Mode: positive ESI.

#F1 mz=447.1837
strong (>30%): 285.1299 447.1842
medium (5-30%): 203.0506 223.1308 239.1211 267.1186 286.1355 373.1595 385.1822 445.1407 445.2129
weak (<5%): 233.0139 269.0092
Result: Fragment formulas: 385.1822 C17H30NaO8+, 269.0092 C5H10NaO11+, 267.1186 C12H20NaO5+, 233.0139 C4H9O11+. Likely formula C18H32O11 ([M+Na]+, ion C18H32NaO11+). (p = 0.96). Retention 178 s.

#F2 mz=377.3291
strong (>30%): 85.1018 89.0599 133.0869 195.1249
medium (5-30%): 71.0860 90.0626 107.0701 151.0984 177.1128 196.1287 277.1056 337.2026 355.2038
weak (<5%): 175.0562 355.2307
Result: Main product ions: 85.1018 C6H13+, 71.0860 C5H11+. Likely formula C21H44O5 ([M+H]+, ion C21H45O5+). Likely class: Organooxygen compounds. (p = 0.97). Retention 441 s.
Possible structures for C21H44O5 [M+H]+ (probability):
2-[2-[2-(2-tridecoxyethoxy)ethoxy]ethoxy]ethanol, CCCCCCCCCCCCCOCCOCCOCCOCCO (43%)
2-[2-[2-[2-(11-methyldodecoxy)ethoxy]ethoxy]ethoxy]ethanol, CC(C)CCCCCCCCCCOCCOCCOCCOCCO (5%)
none of these (52%)

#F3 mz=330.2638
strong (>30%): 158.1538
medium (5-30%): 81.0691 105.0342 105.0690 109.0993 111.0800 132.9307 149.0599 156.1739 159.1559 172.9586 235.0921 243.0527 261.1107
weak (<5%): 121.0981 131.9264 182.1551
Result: Assigned ions: 158.1538 C9H20NO+, 81.0691 C6H9+. The ion is C18H36NO4+. (p = 0.93). Retention 268 s.

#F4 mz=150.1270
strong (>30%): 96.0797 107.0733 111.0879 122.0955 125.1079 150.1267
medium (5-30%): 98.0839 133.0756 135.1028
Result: Fragments: 122.0955 C8H12N+, 96.0797 C6H10N+. The ion is C10H16N+. (p = 1.00). Retention 726 s.

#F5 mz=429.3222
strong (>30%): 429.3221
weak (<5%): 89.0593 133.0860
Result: The ion is C24H45O6+. (p = 0.97). Retention 427 s.
Possible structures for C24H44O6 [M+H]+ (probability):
2,5-dicyclohexyl-1,4,7,10,13,16-hexaoxacyclooctadecane, C1CCC(C2COCCOCCOCCOCCOC(C3CCCCC3)CO2)CC1 (8%)
2,3-dicyclohexyl-1,4,7,10,13,16-hexaoxacyclooctadecane, C1CCC(C2OCCOCCOCCOCCOCCOC2C2CCCCC2)CC1 (4%)
none of these (88%)

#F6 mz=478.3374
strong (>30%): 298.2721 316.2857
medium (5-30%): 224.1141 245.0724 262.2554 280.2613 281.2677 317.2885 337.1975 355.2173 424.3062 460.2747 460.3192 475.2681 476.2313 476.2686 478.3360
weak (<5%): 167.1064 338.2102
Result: Fragments: 316.2857 C18H38NO3+, 298.2721 C18H36NO2+, 280.2613 C18H34NO+. Likely formula C24H47NO8 ([M+H]+, ion C24H48NO8+). (p = 0.93). Retention 317 s.

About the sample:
Species: Homo sapiens
Instrument: maXis
Treatment: before probiotic supplement
Method: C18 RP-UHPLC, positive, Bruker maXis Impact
Clinical group: pregnant
Material: rectal swab
Title: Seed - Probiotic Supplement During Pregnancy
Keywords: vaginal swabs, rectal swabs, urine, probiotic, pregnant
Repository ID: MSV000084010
